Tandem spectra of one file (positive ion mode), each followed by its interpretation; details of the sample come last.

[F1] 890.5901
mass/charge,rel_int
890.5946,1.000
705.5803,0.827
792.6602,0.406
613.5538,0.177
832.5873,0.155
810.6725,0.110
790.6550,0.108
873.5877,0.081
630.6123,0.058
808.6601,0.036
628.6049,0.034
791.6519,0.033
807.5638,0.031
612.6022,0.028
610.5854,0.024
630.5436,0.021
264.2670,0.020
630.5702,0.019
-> PS 44:7, C50H84NO10P, [M+H]+; phosphatidylserine by its class-specific fragments. Sum composition; the individual chains are not resolved. Retention time: 376 s.
Fragment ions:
613.5538 = C41H73O3+
890.5946 = C50H85NO10P+ (precursor)

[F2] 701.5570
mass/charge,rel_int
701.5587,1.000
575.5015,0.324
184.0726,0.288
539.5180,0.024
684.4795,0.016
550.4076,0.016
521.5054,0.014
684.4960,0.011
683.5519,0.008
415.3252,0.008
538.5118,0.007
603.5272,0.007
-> Lipid: SM 34:2;O2 (C39H77N2O6P, [M+H]+). Sum composition; the individual chains are not resolved. Retention time: 352 s.
Fragment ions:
184.0726 = C5H15NO4P+
539.5180 = C38H67O+
701.5587 = C39H78N2O6P+ (precursor)

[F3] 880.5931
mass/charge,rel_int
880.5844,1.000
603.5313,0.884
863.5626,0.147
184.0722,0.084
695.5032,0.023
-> Level 3: PI 36:2 | C45H83O13P | [M+NH4]+. Retention time: 356 s.
Fragment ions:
603.5313 = C39H71O4+
863.5626 = C45H84O13P+ (NH3 lost)
880.5844 = C45H87NO13P+ (precursor)

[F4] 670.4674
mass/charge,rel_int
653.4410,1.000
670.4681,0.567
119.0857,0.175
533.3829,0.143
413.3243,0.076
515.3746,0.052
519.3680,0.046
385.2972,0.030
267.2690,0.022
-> Tentative composition C40H64NO7+. Retention time: 327 s.
Fragment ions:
119.0857 = C9H11+
413.3243 = C24H45O5+
515.3746 = C32H51O5+
519.3680 = C31H51O6+
533.3829 = C32H53O6+
653.4410 = C40H61O7+ (NH3 lost)
670.4681 = C40H64NO7+ (precursor)

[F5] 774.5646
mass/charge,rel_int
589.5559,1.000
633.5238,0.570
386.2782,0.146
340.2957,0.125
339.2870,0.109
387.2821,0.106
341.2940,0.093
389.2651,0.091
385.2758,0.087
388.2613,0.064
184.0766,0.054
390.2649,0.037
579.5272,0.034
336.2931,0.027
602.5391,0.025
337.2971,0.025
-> Likely formula C42H80NO9P ([M+H]+, ion C42H81NO9P+). Retention time: 380 s.
Fragment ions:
339.2870 = C21H39O3+
589.5559 = C39H73O3+

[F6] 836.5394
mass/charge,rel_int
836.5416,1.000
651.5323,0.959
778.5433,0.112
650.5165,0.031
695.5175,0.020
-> [M+H]+ of PS 40:6, C46H78NO10P (rule-based lipid annotation). Only the total of carbons and double bonds is known. Retention time: 335 s.

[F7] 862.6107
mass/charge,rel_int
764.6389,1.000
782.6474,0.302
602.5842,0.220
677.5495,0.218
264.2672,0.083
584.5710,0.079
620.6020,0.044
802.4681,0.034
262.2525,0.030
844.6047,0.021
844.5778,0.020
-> [M+H]+ of SHexCer 40:2;O2, C46H87NO11S. Retention time: 375 s.
Fragment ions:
264.2672 = C18H34N+
602.5842 = C40H76NO2+
764.6389 = C46H86NO7+ (H2O4S lost)
782.6474 = C46H88NO8+ (SO3 lost)

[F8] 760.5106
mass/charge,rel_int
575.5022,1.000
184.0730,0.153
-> [M+H]+ of PS 34:2, C40H74NO10P. Retention time: 333 s.
Fragment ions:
184.0730 = C5H15NO4P+
575.5022 = C37H67O4+

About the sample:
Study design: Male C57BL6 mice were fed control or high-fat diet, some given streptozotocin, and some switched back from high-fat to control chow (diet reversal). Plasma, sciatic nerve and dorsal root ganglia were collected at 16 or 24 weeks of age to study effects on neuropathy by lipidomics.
Run type: pooled QC
Project: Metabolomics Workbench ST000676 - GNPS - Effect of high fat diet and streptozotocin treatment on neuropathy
